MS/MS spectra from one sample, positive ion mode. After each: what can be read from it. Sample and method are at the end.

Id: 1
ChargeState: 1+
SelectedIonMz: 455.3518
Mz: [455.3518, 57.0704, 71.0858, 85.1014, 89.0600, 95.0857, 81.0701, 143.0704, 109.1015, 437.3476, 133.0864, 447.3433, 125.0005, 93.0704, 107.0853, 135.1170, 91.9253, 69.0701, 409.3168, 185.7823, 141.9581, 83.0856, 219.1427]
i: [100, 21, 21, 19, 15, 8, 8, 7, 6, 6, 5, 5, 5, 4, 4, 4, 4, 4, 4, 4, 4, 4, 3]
annotation: ["precursor", "C4H9+", "C5H11+", "C6H13+", null, "C7H11+", "C6H9+", "C7H11O3+", "C8H13+", null, null, null, null, "C7H9+", "C8H11+", "C10H15+", null, "C5H9+", null, null, null, "C6H11+", null]
Call: The ion is C30H47O3+. Estimated probability 0.99. RT 490 s.

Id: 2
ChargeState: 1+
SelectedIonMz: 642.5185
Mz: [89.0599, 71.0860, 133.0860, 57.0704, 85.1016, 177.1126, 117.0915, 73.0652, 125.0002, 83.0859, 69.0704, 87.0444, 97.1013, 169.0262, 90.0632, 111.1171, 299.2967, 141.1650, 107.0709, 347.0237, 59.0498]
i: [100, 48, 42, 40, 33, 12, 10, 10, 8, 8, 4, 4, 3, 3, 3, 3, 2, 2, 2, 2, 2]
annotation: ["C4H9O2+", "C5H11+", "C6H13O3+", "C4H9+", "C6H13+", "C8H17O4+", "C6H13O2+", "C4H9O+", null, "C6H11+", null, null, null, null, null, null, null, null, null, null, null]
Call: Likely formula C33H68O10 ([M+NH4]+, ion C33H72NO10+). Estimated probability 0.97. RT 491 s.
Structure candidates for C33H68O10 [M+NH4]+, most likely first: CCCCCCCCCCCCCCCOCCOCCOCCOCCOCCOCCOCCOCCOCCO: 30% | other: 70%

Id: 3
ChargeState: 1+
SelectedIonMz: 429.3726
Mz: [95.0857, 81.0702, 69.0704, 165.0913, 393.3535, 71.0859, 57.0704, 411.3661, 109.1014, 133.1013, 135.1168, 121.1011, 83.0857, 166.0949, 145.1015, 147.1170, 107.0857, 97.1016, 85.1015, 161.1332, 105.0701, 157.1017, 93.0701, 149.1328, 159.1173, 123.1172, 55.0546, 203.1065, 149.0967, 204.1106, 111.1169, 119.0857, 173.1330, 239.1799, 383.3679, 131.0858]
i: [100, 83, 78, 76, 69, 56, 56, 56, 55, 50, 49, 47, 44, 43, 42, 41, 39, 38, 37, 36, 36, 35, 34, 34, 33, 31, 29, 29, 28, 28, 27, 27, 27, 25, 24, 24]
annotation: ["C7H11+", "C6H9+", "C5H9+", "C10H13O2+", "C29H45+ loss of 2 H2O", "C5H11+", "C4H9+", null, "C8H13+", "C10H13+", "C10H15+", "C9H13+", "C6H11+", null, "C11H13+", "C11H15+", "C8H11+", "C7H13+", "C6H13+", "C12H17+", "C8H9+", "C12H13+", "C7H9+", "C11H17+", "C12H15+", "C9H15+", "C4H7+", "C13H15O2+", "C10H13O+", null, "C8H15+", "C9H11+", "C13H17+", null, "C28H47+ loss of CH2O2", "C10H11+"]
Call: Likely formula C29H48O2 ([M+H]+, ion C29H49O2+). Likely class: Steroids and steroid derivatives. Estimated probability 0.95. RT 453 s.
Structure candidates for C29H48O2 [M+H]+, most likely first: CCC(CCC(C)C1CCC2C3C(=O)C=C4CC(O)CCC4(C)C3CCC12C)C(C)C: 46% | Stigmastane-3,6-dione, CCC(CCC(C)C1CCC2C3CC(=O)C4CC(=O)CCC4(C)C3CCC12C)C(C)C: 8% | CCC(CCC(C)C1CCC2C3C(C=O)=C4CC(O)CCC4(C)C3CCC12C)C(C)C: 4% | CCC(CCC(C)C1CCC2C3C(=O)C(=O)C4CCCCC4(C)C3CCC12C)C(C)C: 3% | other: 39%

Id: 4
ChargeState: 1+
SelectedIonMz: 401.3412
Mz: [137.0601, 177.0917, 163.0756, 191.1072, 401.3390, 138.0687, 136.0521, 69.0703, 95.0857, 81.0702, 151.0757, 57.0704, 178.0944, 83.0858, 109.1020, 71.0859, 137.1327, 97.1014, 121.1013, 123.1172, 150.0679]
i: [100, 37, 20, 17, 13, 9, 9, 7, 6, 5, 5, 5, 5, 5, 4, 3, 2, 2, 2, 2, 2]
annotation: ["C8H9O2+", "C11H13O2+", "C10H11O2+", "C12H15O2+", "precursor", null, null, "C5H9+", "C7H11+", "C6H9+", "C9H11O2+", "C4H9+", null, "C6H11+", "C8H13+", "C5H11+", null, "C7H13+", null, null, null]
Call: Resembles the [M+H]+ spectrum of delta-Tocopherol (Cc1cc(O)cc2c1OC(C)(CCCC(C)CCCC(C)CCCC(C)C)CC2, m/z 403.3571); the precursor differs by -H2. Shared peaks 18, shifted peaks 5. Formula C27H44O2, [M+H]+. Likely change: two fewer hydrogens (one more ring or double bond). RT 494 s.

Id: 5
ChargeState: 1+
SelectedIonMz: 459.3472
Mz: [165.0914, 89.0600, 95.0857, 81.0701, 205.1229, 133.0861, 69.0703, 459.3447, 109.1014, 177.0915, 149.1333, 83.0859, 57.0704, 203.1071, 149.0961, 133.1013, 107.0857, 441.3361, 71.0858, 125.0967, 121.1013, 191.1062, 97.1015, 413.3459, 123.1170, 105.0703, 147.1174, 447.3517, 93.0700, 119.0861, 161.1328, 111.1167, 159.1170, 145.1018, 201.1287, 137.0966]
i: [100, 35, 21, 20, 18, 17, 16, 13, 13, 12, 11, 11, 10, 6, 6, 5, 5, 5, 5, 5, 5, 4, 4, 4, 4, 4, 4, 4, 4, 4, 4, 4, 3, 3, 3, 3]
annotation: ["C10H13O2+", null, "C7H11+", "C6H9+", "C13H17O2+", null, "C5H9+", "precursor", "C8H13+", "C11H13O2+", "C11H17+", "C6H11+", "C4H9+", "C13H15O2+", "C10H13O+", "C10H13+", "C8H11+", "C29H45O3+ loss of H2O", "C5H11+", "C8H13O+", "C9H13+", "C12H15O2+", "C7H13+", null, "C9H15+", null, null, null, null, null, null, null, null, null, null, null]
Call: Likely formula C29H46O4 ([M+H]+, ion C29H47O4+). Likely class: Prenol lipids. Estimated probability 0.93. RT 509 s.
Structure candidates for C29H46O4 [M+H]+, most likely first: CC(=CCCC(C)CCCC(C)CCCC1(C)CCc2c(C)c(O)c(C)c(C)c2O1)C(=O)O (in silico): 12% | Cc1c(C)c2c(c(C=O)c1O)CCC(C)(C(=O)CCC(C)CCCC(C)CCCC(C)C)O2: 3% | other: 85%

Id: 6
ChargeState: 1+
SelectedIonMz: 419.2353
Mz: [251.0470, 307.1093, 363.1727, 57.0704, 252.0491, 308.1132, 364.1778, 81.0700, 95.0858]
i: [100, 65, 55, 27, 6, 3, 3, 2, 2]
annotation: ["C12H12O4P+", "C16H20O4P+", "C20H28O4P+ loss of C4H8", "C4H9+", null, null, null, null, null]
Call: The ion is C24H36O4P+. May be an in-source fragment. Estimated probability 0.99. RT 460 s.

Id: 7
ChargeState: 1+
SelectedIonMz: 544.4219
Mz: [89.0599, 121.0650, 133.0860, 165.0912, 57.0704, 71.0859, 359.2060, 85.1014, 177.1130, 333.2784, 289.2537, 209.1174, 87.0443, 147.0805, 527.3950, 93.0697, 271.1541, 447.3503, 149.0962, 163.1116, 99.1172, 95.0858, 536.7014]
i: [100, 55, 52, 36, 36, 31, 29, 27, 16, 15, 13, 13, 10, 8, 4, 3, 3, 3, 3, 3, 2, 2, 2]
annotation: [null, "C8H9O+", null, "C10H13O2+", "C4H9+", "C5H11+", "C18H31O7+", "C6H13+", null, null, "C20H33O+", "C12H17O3+", "C4H7O2+", "C10H11O+", "C30H55O7+ loss of NH3", null, null, null, null, null, null, null, null]
Call: Likely formula C30H54O7 ([M+NH4]+, ion C30H58NO7+). Likely class: Benzene and substituted derivatives. Estimated probability 0.99. RT 469 s.

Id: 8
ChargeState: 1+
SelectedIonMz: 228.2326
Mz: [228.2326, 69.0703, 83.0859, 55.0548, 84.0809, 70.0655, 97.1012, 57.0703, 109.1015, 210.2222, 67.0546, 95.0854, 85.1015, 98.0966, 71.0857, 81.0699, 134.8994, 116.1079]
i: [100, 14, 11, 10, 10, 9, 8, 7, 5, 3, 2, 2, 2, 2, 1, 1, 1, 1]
annotation: ["precursor", "C5H9+", "C6H11+", "C4H7+", "C5H10N+", "C4H8N+", "C7H13+", "C4H9+", "C8H13+", "C14H28N+ loss of H2O", "C5H7+", "C7H11+", "C6H13+", "C6H12N+", "C5H11+", "C6H9+", null, "C6H14NO+"]
Call: Likely formula C14H29NO ([M+H]+, ion C14H30NO+). Estimated probability 0.86. RT 475 s.

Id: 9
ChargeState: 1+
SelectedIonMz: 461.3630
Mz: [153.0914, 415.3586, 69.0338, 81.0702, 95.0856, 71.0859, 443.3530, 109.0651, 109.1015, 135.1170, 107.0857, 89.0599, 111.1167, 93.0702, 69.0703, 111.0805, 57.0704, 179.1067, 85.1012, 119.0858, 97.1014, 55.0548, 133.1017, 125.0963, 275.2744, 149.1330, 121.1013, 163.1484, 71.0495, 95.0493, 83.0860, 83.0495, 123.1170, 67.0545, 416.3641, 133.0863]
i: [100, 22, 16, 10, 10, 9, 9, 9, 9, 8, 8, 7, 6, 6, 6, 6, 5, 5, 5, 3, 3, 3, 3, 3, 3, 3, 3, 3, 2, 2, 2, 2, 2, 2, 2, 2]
annotation: ["C9H13O2+", "C28H47O2+ loss of CH2O2", "C4H5O+", "C6H9+", "C7H11+", "C5H11+", "C29H47O3+ loss of H2O", "C7H9O+", "C8H13+", "C10H15+", "C8H11+", null, "C8H15+", "C7H9+", "C5H9+", "C7H11O+", "C4H9+", "C11H15O2+", "C6H13+", null, null, null, null, null, null, null, null, null, null, null, null, null, null, null, null, null]
Call: The ion is C29H49O4+. Estimated probability 0.99. RT 459 s.

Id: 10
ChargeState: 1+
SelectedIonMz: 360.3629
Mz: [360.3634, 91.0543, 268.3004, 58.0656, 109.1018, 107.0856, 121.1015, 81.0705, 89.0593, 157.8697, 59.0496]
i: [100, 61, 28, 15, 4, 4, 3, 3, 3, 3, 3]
annotation: ["precursor", "C7H7+", "C18H38N+ loss of C7H8", "C3H8N+", "C8H13+", "C8H11+", "C9H13+", "C6H9+", null, null, null]
Call: The ion is C25H46N+. Likely class: Benzene and substituted derivatives. Estimated probability 1.00. RT 469 s.

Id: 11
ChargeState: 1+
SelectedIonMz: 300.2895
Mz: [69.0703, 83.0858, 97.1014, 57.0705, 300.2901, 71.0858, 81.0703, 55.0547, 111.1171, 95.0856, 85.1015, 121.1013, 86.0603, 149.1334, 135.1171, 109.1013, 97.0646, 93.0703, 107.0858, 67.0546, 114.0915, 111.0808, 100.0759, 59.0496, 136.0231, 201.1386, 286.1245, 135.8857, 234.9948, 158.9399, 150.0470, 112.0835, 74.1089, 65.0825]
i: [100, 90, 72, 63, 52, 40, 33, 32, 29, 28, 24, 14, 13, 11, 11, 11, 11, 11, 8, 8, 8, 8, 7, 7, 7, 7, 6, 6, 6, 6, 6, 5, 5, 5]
annotation: ["C5H9+", "C6H11+", "C7H13+", "C4H9+", "precursor", "C5H11+", "C6H9+", "C4H7+", "C8H15+", "C7H11+", "C6H13+", "C9H13+", "C4H8NO+", "C11H17+", "C10H15+", "C8H13+", "C6H9O+", "C7H9+", "C8H11+", "C5H7+", "C6H12NO+", "C7H11O+", "C5H10NO+", "C3H7O+", null, null, null, null, null, null, null, null, null, null]
Call: The ion is C18H38NO2+. Estimated probability 1.00. RT 468 s.
Structure candidates for C18H37NO2 [M+H]+, most likely first: 6-hydroxyoctadecanamide, CCCCCCCCCCCCC(O)CCCCC(N)=O: 5% | 7-hydroxyoctadecanamide, CCCCCCCCCCCC(O)CCCCCC(N)=O: 4% | 3-hydroxyoctadecanamide, CCCCCCCCCCCCCCCC(O)CC(N)=O (in silico): 4% | 4-hydroxyoctadecanamide, CCCCCCCCCCCCCCC(O)CCC(N)=O: 3% | other: 84%

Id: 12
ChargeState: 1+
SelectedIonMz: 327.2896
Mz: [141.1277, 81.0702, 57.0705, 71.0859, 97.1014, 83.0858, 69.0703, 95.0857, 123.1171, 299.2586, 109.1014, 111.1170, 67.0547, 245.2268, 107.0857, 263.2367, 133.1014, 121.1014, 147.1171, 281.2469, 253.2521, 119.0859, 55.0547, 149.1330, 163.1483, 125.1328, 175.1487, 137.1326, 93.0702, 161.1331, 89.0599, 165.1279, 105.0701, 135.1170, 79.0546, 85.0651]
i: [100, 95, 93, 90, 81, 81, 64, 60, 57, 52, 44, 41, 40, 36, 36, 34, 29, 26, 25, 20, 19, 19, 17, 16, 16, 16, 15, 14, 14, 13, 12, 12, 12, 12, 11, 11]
annotation: ["C9H17O+", "C6H9+", "C4H9+", "C5H11+", "C7H13+", "C6H11+", "C5H9+", "C7H11+", "C9H15+", "C18H35O3+ loss of C2H4", "C8H13+", "C8H15+", "C5H7+", "C18H29+ loss of C2H10O3", "C8H11+", "C18H31O+ loss of C2H8O2", "C10H13+", "C9H13+", "C11H15+", "C18H33O2+ loss of C2H6O", "C17H33O+ loss of C3H6O2", "C9H11+", "C4H7+", "C11H17+", "C12H19+", "C9H17+", "C13H19+", "C10H17+", "C7H9+", "C12H17+", null, "C11H17O+", "C8H9+", "C10H15+", "C6H7+", "C5H9O+"]
Call: The ion is C20H39O3+. Estimated probability 1.00. RT 507 s.

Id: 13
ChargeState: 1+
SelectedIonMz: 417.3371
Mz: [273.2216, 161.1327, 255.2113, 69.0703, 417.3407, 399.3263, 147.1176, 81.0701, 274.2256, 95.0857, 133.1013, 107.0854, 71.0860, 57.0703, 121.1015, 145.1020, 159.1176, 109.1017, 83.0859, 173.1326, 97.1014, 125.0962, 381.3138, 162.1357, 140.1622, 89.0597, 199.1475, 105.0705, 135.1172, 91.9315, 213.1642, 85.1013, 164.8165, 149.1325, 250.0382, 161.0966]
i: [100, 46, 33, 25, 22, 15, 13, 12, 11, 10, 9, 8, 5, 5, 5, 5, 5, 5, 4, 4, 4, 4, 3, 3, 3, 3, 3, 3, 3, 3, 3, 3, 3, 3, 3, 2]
annotation: ["C19H29O+", "C12H17+", "C19H27+", "C5H9+", "precursor", null, "C11H15+", "C6H9+", null, "C7H11+", "C10H13+", "C8H11+", null, null, "C9H13+", "C11H13+", "C12H15+", "C8H13+", "C6H11+", "C13H17+", null, "C8H13O+", null, null, null, null, "C15H19+", "C8H9+", "C10H15+", null, "C16H21+", null, null, "C11H17+", null, null]
Call: [M+H]+ of C27H44O3. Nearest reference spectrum Tigogenin, C1OC2(CCC1C)OC1CC3C4CCC5CC(O)CCC5(C)C4CCC3(C)C1C2C; the fit is partial, so an isomer is as likely. RT 487 s.

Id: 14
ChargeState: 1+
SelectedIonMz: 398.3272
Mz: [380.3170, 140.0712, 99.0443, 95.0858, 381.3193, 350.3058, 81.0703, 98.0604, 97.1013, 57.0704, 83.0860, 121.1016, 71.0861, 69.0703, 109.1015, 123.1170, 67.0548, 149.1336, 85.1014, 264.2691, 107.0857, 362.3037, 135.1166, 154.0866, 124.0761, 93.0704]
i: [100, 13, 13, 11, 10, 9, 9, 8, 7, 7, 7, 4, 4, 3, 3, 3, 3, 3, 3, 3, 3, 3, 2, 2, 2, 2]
annotation: ["C23H42NO3+ loss of H2O", "C7H10NO2+", "C5H7O2+", "C7H11+", null, "C22H40NO2+ loss of CH4O2", "C6H9+", "C5H8NO+", "C7H13+", "C4H9+", "C6H11+", "C9H13+", null, null, null, null, null, null, null, null, null, null, null, null, null, null]
Call: The ion is C23H44NO4+. Estimated probability 0.99. RT 494 s.

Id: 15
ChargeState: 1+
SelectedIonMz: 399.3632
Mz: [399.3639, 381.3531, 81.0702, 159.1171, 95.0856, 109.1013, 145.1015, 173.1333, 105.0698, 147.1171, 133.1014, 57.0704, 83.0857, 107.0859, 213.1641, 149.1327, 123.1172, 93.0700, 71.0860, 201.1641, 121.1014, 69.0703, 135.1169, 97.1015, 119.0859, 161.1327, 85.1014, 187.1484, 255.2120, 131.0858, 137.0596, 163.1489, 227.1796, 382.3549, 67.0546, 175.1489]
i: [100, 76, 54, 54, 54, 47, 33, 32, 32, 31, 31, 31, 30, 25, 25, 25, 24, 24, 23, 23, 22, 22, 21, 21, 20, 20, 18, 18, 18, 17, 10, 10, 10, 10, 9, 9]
annotation: ["precursor", "C28H45+ loss of H2O", "C6H9+", "C12H15+", "C7H11+", "C8H13+", "C11H13+", "C13H17+", "C8H9+", "C11H15+", "C10H13+", "C4H9+", "C6H11+", "C8H11+", "C16H21+", "C11H17+", "C9H15+", "C7H9+", "C5H11+", "C15H21+", "C9H13+", "C5H9+", "C10H15+", "C7H13+", "C9H11+", "C12H17+", "C6H13+", "C14H19+", "C19H27+", "C10H11+", null, "C12H19+", "C17H23+", null, "C5H7+", "C13H19+"]
Call: The ion is C28H47O+. Estimated probability 1.00. RT 495 s.

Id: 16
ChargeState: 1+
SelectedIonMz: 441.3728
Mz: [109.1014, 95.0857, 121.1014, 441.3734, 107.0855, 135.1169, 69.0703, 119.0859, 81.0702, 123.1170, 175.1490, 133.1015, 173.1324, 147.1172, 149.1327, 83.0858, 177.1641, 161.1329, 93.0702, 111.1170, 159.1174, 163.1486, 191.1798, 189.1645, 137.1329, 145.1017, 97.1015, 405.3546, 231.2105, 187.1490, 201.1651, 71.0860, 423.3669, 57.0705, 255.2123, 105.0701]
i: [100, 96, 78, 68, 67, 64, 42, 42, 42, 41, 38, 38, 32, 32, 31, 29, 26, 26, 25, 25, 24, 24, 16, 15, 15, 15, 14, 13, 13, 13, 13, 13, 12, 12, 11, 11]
annotation: ["C8H13+", "C7H11+", "C9H13+", "precursor", "C8H11+", "C10H15+", "C5H9+", "C9H11+", "C6H9+", "C9H15+", "C13H19+", "C10H13+", "C13H17+", "C11H15+", "C11H17+", "C6H11+", "C13H21+", "C12H17+", "C7H9+", "C8H15+", "C12H15+", "C12H19+", "C14H23+", "C14H21+", "C10H17+", "C11H13+", "C7H13+", null, "C17H27+", "C14H19+", "C15H21+", "C5H11+", null, "C4H9+", null, "C8H9+"]
Call: The ion is C30H49O2+. Estimated probability 1.00. RT 490 s.
Structure candidates for C30H48O2 [M+H]+, most likely first: allobetulone, CC1(C)CCC23CCC4(C)C(CCC5C6(C)CCC(=O)C(C)(C)C6CCC54C)C2C1OC3: 8% | Betulinaldehyde, C=C(C)C1CCC2(C=O)CCC3(C)C(CCC4C5(C)CCC(O)C(C)(C)C5CCC43C)C12: 4% | CC1(C)CCC23CCC4(C)C(CCC5C6(C)C(=O)CCC(C)(C)C6CCC54C)C2C1OC3: 4% | C=C(C=O)C1CCC2(C)CCC3(C)C(CCC4C5(C)CCC(O)C(C)(C)C5CCC43C)C12: 3% | other: 81%

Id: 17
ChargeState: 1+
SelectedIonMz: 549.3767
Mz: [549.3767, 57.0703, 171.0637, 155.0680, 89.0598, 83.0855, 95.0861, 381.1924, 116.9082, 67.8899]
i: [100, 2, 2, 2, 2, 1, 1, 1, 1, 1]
annotation: ["precursor", "C4H9+", "C6H12NaO4+", "C6H12NaO3+", null, "C6H11+", "C7H11+", null, null, null]
Call: Likely formula C30H54O7 ([M+Na]+, ion C30H54NaO7+). This ion alone may not settle the call. Estimated probability 0.93. RT 467 s.

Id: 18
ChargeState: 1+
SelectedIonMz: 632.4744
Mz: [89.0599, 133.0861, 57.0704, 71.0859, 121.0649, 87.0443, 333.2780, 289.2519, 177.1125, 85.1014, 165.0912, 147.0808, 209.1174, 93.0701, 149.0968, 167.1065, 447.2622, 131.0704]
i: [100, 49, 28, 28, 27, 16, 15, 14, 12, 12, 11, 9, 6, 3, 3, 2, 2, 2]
annotation: [null, null, "C4H9+", "C5H11+", "C8H9O+", "C4H7O2+", "C22H37O2+", "C20H33O+", null, "C6H13+", "C10H13O2+", "C10H11O+", "C12H17O3+", "C7H9+", "C10H13O+", null, null, "C6H11O3+"]
Call: Level 3: related to the [M+NH4]+ ion of Nonoxynol-9, CCCCCCCCCc1ccc(OCCOCCOCCOCCOCCOCCOCCOCCOCCO)cc1, with +CH2 -O (-1.9793 Da). 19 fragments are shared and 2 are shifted. So [M+NH4]+ of C34H62O9. The formula is firmer than the structure. RT 465 s.

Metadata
Organism or sample type: Homo sapiens
MS platform: Q Exactive
Sample: swab type: S2; material: feces; extract: 50% ethanol; method: C18 RP-UHPLC Q Exactive positive
Title: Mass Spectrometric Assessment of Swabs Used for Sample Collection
